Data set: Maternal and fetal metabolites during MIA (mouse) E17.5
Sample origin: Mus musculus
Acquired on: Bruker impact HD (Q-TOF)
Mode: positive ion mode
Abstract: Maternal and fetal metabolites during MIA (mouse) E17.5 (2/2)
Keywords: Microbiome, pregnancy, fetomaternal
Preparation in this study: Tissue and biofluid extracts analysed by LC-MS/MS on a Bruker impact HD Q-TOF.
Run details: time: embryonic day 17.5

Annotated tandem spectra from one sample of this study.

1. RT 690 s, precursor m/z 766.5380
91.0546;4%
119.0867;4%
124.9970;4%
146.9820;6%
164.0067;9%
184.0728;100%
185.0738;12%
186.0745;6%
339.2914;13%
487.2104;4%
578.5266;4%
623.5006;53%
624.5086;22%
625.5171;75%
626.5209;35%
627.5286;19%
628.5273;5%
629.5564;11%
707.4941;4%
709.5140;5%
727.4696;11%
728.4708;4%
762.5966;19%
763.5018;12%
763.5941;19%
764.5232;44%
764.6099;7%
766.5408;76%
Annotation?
Composition C43H77NO8P+; not identified further. Likely class: Glycerophospholipids. Confidence 0.99.
Peak formulas, by exact mass: 184.0728 C5H15NO4P+; 339.2914 C24H37N+•; 624.5086 C37H71NO4P+; 625.5171 C41H69O4+; 627.5286 C41H71O4+; 709.5140 C41H74O7P+; 766.5408 C43H77NO8P+ (precursor)

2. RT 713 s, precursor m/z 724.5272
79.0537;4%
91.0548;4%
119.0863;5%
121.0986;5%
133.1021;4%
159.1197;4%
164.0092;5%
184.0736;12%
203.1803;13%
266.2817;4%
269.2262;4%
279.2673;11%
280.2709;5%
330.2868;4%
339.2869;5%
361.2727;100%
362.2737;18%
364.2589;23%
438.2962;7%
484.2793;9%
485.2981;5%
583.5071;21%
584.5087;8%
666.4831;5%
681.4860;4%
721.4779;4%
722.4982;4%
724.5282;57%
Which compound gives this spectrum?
Composition C41H75NO7P+; not identified further. Likely class: Glycerophospholipids. Confidence 0.99.
Peak formulas, by exact mass: 164.0092 C4H7NO4P+; 184.0736 C5H15NO4P+; 266.2817 C18H36N+; 269.2262 C20H29+; 279.2673 C19H35O+; 339.2869 C21H39O3+; 361.2727 C23H37O3+; 364.2589 C18H39NO4P+; 438.2962 C21H45NO6P+; 484.2793 C25H43NO6P+; 485.2981 C26H46O6P+; 583.5071 C39H67O3+; 666.4831 C38H69NO6P+; 681.4860 C39H70O7P+; 724.5282 C41H75NO7P+ (precursor)

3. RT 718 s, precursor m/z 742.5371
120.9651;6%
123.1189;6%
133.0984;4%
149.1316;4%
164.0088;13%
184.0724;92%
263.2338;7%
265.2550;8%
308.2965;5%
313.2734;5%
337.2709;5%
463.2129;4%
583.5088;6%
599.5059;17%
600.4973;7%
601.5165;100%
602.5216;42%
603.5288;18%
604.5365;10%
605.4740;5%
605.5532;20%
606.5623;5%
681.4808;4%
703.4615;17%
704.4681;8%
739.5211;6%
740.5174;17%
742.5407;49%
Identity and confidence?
Composition C41H77NO8P+; not identified further. Likely class: Glycerophospholipids. Confidence 0.99.
Peak formulas, by exact mass: 149.1316 C11H17+; 184.0724 C5H15NO4P+; 313.2734 C19H37O3+; 337.2709 C21H37O3+; 583.5088 C39H67O3+; 600.4973 C38H66NO4+; 601.5165 C39H69O4+; 603.5288 C39H71O4+; 742.5407 C41H77NO8P+ (precursor)

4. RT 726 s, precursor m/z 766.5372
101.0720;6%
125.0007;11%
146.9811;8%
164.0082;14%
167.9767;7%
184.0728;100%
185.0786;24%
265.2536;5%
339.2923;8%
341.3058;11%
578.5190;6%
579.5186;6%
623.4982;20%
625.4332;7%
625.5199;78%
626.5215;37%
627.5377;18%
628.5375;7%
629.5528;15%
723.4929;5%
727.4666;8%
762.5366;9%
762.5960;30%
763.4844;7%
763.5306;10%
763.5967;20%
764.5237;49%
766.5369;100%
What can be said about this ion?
Composition C43H77NO8P+; not identified further. Likely class: Glycerophospholipids. Confidence 0.99.
Peak formulas, by exact mass: 184.0728 C5H15NO4P+; 625.5199 C41H69O4+; 723.4929 C41H72O8P+; 766.5369 C43H77NO8P+ (precursor)

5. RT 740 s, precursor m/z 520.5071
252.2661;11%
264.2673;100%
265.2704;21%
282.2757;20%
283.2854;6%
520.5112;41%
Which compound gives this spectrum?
Formula only (level 4): ion C34H66NO2+; adduct uncertain.
Peak formulas, by exact mass: 252.2661 C17H34N+; 264.2673 C18H34N+; 520.5112 C34H66NO2+ (precursor)

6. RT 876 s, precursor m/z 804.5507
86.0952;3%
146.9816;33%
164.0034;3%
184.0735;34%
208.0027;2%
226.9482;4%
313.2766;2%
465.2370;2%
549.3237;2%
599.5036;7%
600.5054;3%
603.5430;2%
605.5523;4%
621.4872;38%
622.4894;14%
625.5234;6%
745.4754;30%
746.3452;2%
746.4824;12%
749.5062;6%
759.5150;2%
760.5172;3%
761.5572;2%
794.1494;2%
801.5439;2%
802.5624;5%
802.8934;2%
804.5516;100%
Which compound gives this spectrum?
Composition C44H80NNaO8P+; not identified further. Likely class: Glycerophospholipids. Confidence 0.98.
Peak formulas, by exact mass: 86.0952 C5H12N+; 146.9816 C2H5NaO4P+; 605.5523 C42H71NO+•; 621.4872 C41H65O4+; 745.4754 C41H71NaO8P+; 746.4824 C41H72NaO8P+•; 804.5516 C44H80NNaO8P+ (precursor)

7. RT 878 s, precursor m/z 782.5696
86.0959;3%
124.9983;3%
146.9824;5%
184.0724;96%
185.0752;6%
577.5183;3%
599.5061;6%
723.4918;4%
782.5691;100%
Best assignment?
Composition C42H82NNaO8P+; not identified further. Likely class: Glycerophospholipids. Confidence 0.97.
Peak formulas, by exact mass: 723.4918 C39H73NaO8P+; 782.5691 C42H82NNaO8P+ (precursor)
